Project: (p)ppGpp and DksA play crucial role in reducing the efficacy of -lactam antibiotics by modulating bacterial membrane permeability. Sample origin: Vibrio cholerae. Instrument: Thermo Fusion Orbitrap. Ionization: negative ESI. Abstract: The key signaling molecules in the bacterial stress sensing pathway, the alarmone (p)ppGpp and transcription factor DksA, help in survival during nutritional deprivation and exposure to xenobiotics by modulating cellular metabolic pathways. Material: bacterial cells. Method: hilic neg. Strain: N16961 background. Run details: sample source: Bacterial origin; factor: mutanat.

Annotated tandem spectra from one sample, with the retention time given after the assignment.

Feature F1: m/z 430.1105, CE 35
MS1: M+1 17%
111.020:100[C4H3N2O2-] 155.009:49[C5H3N2O4-]
Assignment: C16H20N3O11- fits the precursor and fragments; [M-H]- of C16H21N3O11. Structure not assigned. tR 2.7 min.

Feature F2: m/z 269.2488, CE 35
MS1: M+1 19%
59.014:56[C2H3O2-] 72.993:3 227.201:1 269.248:100[C17H33O2- (precursor)]
Assignment: Composition C17H33O2-; not identified further. tR 1.0 min.

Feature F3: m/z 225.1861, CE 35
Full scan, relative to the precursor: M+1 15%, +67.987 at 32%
59.014:100[C2H3O2-] 149.009:12 165.040:9 225.186:65[C14H25O2- (precursor)]
Assignment: Composition C14H25O2-; not identified further. tR 1.1 min.

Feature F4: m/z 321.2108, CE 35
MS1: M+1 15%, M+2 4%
51.956:3 64.974:3 76.097:3 80.965:93[HO3S-] 96.960:95[HO4S-] 144.923:3 157.017:4 199.170:5[C12H23O2-] 321.210:100[C16H33O4S- (precursor)]
Assignment: Composition C16H33O4S-; not identified further. Another ion of the same compound would help confirm this. tR 0.9 min.

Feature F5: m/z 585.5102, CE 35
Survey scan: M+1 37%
227.201:48[C14H27O2-] 253.217:6[C16H29O2-] 254.221:7 255.233:100[C16H31O2-] 256.236:5
Assignment: Level 4: C35H69O6-. tR 1.1 min.

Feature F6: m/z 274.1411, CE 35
58.030:9[C2H4NO-] 74.024:17[C2H4NO2-] 85.999:7 87.008:12[C3H3O3-] 88.040:22[C3H6NO2-] 89.024:100[C3H5O3-] 92.887:6 100.040:9[C4H6NO2-] 119.933:7 137.922:7 143.119:9[C7H15N2O-] 200.056:10[C8H10NO5- loss of C3H10N2] 224.255:7 274.140:11[C11H20N3O5- (precursor)]
Assignment: C11H20N3O5-; most likely C11H21N3O5 as [M-H]-. No structure assigned. tR 3.1 min.

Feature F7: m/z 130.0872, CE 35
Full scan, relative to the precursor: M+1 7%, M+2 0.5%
66.903:1 78.898:1 82.066:1[C5H8N- loss of CH4O2] 84.081:2[C5H10N- loss of CH2O2] 130.087:100[C6H12NO2- (precursor)]
Assignment: Composition C6H12NO2-; not identified further. tR 4.7 min.

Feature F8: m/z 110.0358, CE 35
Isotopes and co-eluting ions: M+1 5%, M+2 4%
55.063:10 67.030:100[C3H3N2- loss of HNCO] 84.083:10 110.035:23[C4H4N3O- (precursor)]
Assignment: C4H4N3O-; most likely C4H5N3O as [M-H]-. No structure assigned. tR 3.1 min.

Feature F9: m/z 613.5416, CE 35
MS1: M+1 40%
253.217:6[C16H29O2-] 254.221:7 255.233:100[C16H31O2-] 256.236:4 282.252:2 283.264:50[C18H35O2-] 284.267:2
Assignment: Composition C37H73O6-; not identified further. tR 1.1 min.

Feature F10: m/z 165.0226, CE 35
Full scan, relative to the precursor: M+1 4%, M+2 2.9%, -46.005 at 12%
55.063:26 59.013:34[C2H3O2-] 62.991:41[CH3OS-] 74.000:100 78.958:29 101.024:67[C4H5O3- loss of CH4OS] 121.029:63 128.035:35 129.038:58 149.983:28 149.999:39 150.018:24
Assignment: Composition C5H9O4S-; not identified further. tR 3.0 min.

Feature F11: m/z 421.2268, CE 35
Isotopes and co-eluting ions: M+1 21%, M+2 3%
80.965:100[HO3S-] 339.199:3 421.226:36[C20H37O7S- (precursor)]
Assignment: C20H37O7S-; most likely C20H38O7S as [M-H]-. No structure assigned. tR 0.9 min.
Possible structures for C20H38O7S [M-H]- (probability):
- Docusate, CCCCC(CC)COC(=O)CC(C(=O)OCC(CC)CCCC)S(=O)(=O)O, p=0.30
- 1,4-dioctoxy-1,4-dioxobutane-2-sulfonic acid, CCCCCCCCOC(=O)CC(C(=O)OCCCCCCCC)S(=O)(=O)O, p=0.08
- CC(COC(=O)CC(C(=O)OCC(C)CC(C)(C)C)S(=O)(=O)O)CC(C)(C)C, p=0.07
- 1,4-di(octan-4-yloxy)-1,4-dioxobutane-2-sulfonic acid, CCCCC(CCC)OC(=O)CC(C(=O)OC(CCC)CCCC)S(=O)(=O)O, p=0.04
- 2,3-bis(2-ethylhexyl)-2-sulfobutanedioic acid, CCCCC(CC)CC(C(=O)O)C(CC(CC)CCCC)(C(=O)O)S(=O)(=O)O, p=0.04
- not listed, p=0.47

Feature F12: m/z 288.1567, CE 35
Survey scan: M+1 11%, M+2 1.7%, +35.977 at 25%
74.024:36[C2H4NO2-] 88.040:100[C3H6NO2-] 101.072:17[C4H9N2O-] 130.087:10[C6H12NO2-] 143.118:34[C7H15N2O-] 155.082:28[C7H11N2O2-] 157.134:15[C8H17N2O-] 169.098:23[C8H13N2O2-] 200.140:21[C9H18N3O2- loss of C3H4O3] 227.201:12 228.205:16 244.130:81[C10H18N3O4- loss of C2H4O] 258.145:15[C11H20N3O4- loss of CH2O] 288.156:20[C12H22N3O5- (precursor)]
Assignment: C12H22N3O5-; most likely C12H23N3O5 as [M-H]-. No structure assigned. tR 3.0 min.

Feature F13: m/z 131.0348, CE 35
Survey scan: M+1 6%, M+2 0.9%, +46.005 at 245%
57.034:12[C3H5O- loss of C2H2O3] 72.039:12 84.096:13 87.045:100[C4H7O2- loss of CO2] 92.098:12
Assignment: C5H7O4-; most likely C5H8O4 as [M-H]-. No structure assigned. tR 2.9 min.
Possible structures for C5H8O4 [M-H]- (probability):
- Dimethylmalonic acid, CC(C)(C(=O)O)C(=O)O, p=0.25
- 2-hydroxy-2-methyl-3-oxobutanoic acid, CC(=O)C(C)(O)C(=O)O, p=0.09
- not listed, p=0.66

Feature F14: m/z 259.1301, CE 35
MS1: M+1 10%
71.953:19 128.035:68[C5H6NO3-] 130.087:100[C6H12NO2-] 149.973:21 149.981:21 149.989:22 150.007:28 150.016:18 150.023:20 155.176:20 171.150:32[C9H19N2O- loss of C2O4] 215.139:55[C10H19N2O3- loss of CO2] 241.119:28[C11H17N2O4- loss of H2O] 259.130:33[C11H19N2O5- (precursor)]
Assignment: C11H19N2O5-; most likely C11H20N2O5 as [M-H]-. No structure assigned. tR 5.9 min.
Possible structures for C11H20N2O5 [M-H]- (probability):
- gamma-Glu-Ile, CCC(C)C(NC(=O)CCC(N)C(=O)O)C(=O)O, p=0.30
- Glu-Leu, CC(C)CC(NC(=O)C(N)CCC(=O)O)C(=O)O, p=0.09
- gamma-Glutamylleucine, CC(C)CC(NC(=O)CCC(N)C(=O)O)C(=O)O, p=0.07
- Isoleucylglutamate, CCC(C)C(N)C(=O)NC(CCC(=O)O)C(=O)O, p=0.05
- not listed, p=0.49

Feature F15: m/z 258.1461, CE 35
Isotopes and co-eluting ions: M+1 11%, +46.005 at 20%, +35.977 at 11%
70.029:10[C3H4NO-] 88.040:83[C3H6NO2-] 98.967:8 108.902:56 110.899:48 127.051:11[C5H7N2O2-] 129.103:20[C6H13N2O-] 130.087:100[C6H12NO2-] 143.118:21[C7H15N2O-] 169.098:11[C8H13N2O2- loss of C3H7NO2] 196.145:29[C10H18N3O- loss of CH2O3] 197.129:20[C10H17N2O2- loss of CH3NO2] 214.155:12[C10H20N3O2- loss of CO2] 258.146:95[C11H20N3O4- (precursor)]
Assignment: C11H20N3O4-; most likely C11H21N3O4 as [M-H]-. No structure assigned. tR 3.1 min.

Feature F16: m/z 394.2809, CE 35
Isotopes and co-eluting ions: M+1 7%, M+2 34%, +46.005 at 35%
59.014:100[C2H3O2-] 61.988:19 78.911:8 89.957:8 135.066:25[C5H11O4-] 182.110:8 197.154:63[C12H21O2-] 227.201:11[C14H27O2-] 277.181:27[C17H25O3-] 328.316:10 345.267:9
Assignment: Ion formula probably C19H40NO7-. Another ion of the same compound would help confirm this. tR 1.2 min.

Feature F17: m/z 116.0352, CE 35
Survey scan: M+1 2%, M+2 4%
51.989:15 59.014:100[C2H3O2- loss of C2H3NO] 72.045:20[C3H6NO- loss of CO2] 74.024:26[C2H4NO2- loss of C2H2O] 79.876:15 98.024:33[C4H4NO2- loss of H2O]
Assignment: Composition C4H6NO3-; not identified further. tR 3.1 min.

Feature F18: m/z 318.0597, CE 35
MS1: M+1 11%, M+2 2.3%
78.959:100[O3P-] 96.969:11[H2O4P-] 171.006:98[C3H8O6P-]
Assignment: C8H17NO10P-; most likely C8H18NO10P as [M-H]-. No structure assigned. tR 6.1 min.

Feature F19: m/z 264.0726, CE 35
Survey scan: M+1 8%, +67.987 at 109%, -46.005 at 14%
74.024:20[C2H4NO2-] 75.008:12[C2H3O3-] 75.888:7 84.045:9[C4H6NO-] 94.980:8 102.056:18[C4H8NO2-] 128.035:100[C5H6NO3-] 135.030:8[C4H7O5-] 146.045:23[C5H8NO4-] 149.909:7 149.981:9 150.016:8 160.061:13[C6H10NO4-] 205.082:7
Assignment: Composition C9H14NO8-; not identified further. tR 6.1 min.

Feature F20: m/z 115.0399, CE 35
51.082:4 64.087:5 71.014:100[C3H3O2- loss of C2H4O] 93.866:4
Assignment: C5H7O3-; most likely C5H8O3 as [M-H]-. No structure assigned. tR 5.8 min.
Possible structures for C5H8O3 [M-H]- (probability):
- 2-Oxopentanoic acid, CCCC(=O)C(=O)O, p=0.26
- Hydroxyethyl acrylate, C=CC(=O)OCCO, p=0.06
- 4-hydroxy-3-methylbut-2-enoic acid, CC(=CC(=O)O)CO, p=0.05
- not listed, p=0.63

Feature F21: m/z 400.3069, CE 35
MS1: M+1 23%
59.014:100[C2H3O2-] 71.013:17[C3H3O2-] 320.181:20 394.473:15
Assignment: Composition C22H42NO5-; not identified further. tR 1.1 min.

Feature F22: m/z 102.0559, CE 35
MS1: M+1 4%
59.013:36[C2H3O2- loss of C2H5N] 83.953:12 92.951:11 102.056:100[C4H8NO2- (precursor)]
Assignment: Composition C4H8NO2-; not identified further. Possibly formed in the source. tR 6.0 min.

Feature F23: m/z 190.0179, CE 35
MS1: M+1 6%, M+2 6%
82.030:100[C4H4NO-] 82.939:97 116.017:95[C4H6NOS- loss of C2H2O3] 154.095:93
Assignment: Composition C6H8NO4S-; not identified further. tR 2.6 min.

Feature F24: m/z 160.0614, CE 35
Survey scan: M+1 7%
59.013:3 60.017:3 61.988:3 63.056:3 70.029:2 72.045:9[C3H6NO- loss of C3H4O3] 74.024:100[C2H4NO2- loss of C4H6O2] 98.024:30[C4H4NO2- loss of C2H6O2] 98.061:5[C5H8NO- loss of CH2O3] 109.889:2 116.035:8[C4H6NO3- loss of C2H4O] 151.117:2 160.061:3[C6H10NO4- (precursor)]
Assignment: C6H10NO4-; most likely C6H11NO4 as [M-H]-. No structure assigned. tR 3.0 min.
Possible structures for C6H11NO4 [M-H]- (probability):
- N-acetyl-threonine, CC(=O)NC(C(=O)O)C(C)O, p=0.26
- 3-hydroxybutyroyl glycine, CC(O)CC(=O)NCC(=O)O, p=0.05
- not listed, p=0.69

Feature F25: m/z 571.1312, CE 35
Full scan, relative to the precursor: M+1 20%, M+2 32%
135.031:25[C5H3N4O-] 267.073:100 268.077:4 303.050:5
Assignment: Composition C20H24ClN8O10-; not identified further. Another ion of the same compound would help confirm this. tR 3.5 min.

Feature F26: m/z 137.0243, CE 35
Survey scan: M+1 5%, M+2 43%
93.034:100[C6H5O- loss of CO2] 99.926:35 101.924:7 109.040:5
Assignment: C7H5O3-; most likely C7H6O3 as [M-H]-. No structure assigned. tR 1.5 min.
Possible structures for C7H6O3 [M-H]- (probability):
- Salicylic acid, O=C(O)c1ccccc1O, p=0.26
- 4-Hydroxybenzoic acid, O=C(O)c1ccc(O)cc1, p=0.07
- 3-hydroxybenzoic acid, O=C(O)c1cccc(O)c1, p=0.05
- not listed, p=0.62

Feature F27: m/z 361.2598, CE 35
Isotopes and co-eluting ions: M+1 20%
59.014:100[C2H3O2-] 217.072:4 301.166:13
Assignment: Composition C19H37O6-; not identified further. tR 1.1 min.

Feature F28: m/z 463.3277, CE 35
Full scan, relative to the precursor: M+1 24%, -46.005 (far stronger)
59.014:100[C2H3O2-] 255.233:34[C16H31O2-]
Assignment: Composition C24H47O8-; not identified further. Another ion of the same compound would help confirm this. tR 1.2 min.

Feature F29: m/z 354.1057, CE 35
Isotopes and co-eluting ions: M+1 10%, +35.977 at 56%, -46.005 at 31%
108.902:10 110.899:8 128.035:6[C5H6NO3-] 133.015:10 139.905:5 150.042:39[C5H4N5O-] 176.057:13[C7H6N5O-] 204.052:100[C8H6N5O2-] 250.761:5 282.084:32[C10H12N5O5- loss of C3H4O2] 296.210:5 314.898:5 336.095:20[C13H14N5O6- loss of H2O]
Assignment: Composition C13H16N5O7-; not identified further. Likely class: Purine nucleosides. tR 4.5 min.

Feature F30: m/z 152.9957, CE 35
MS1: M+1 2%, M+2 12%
78.070:2 78.959:100[O3P- loss of C3H6O2] 96.969:6[H2O4P- loss of C3H4O] 152.995:33[C3H6O5P- (precursor)]
Assignment: Composition C3H6O5P-; not identified further. tR 3.0 min.

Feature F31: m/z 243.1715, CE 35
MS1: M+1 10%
58.037:6 59.014:100[C2H3O2-] 82.066:5[C5H8N-] 110.903:5 117.835:5 130.087:42[C6H12NO2-] 199.181:18[C11H23N2O- loss of CO2] 243.171:59[C12H23N2O3- (precursor)]
Assignment: Composition C12H23N2O3-; not identified further. tR 1.4 min.

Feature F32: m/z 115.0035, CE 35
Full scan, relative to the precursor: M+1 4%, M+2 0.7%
71.014:100[C3H3O2- loss of CO2] 71.050:6 80.091:6 80.871:5 115.003:12[C4H3O4- (precursor)]
Assignment: C4H3O4-; most likely C4H4O4 as [M-H]-. No structure assigned. tR 5.6 min.
Possible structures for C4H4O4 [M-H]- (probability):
- Fumaric acid, O=C(O)C=CC(=O)O, p=0.26
- 3-hydroxy-4-oxobut-2-enoic acid, O=CC(O)=CC(=O)O, p=0.05
- not listed, p=0.69
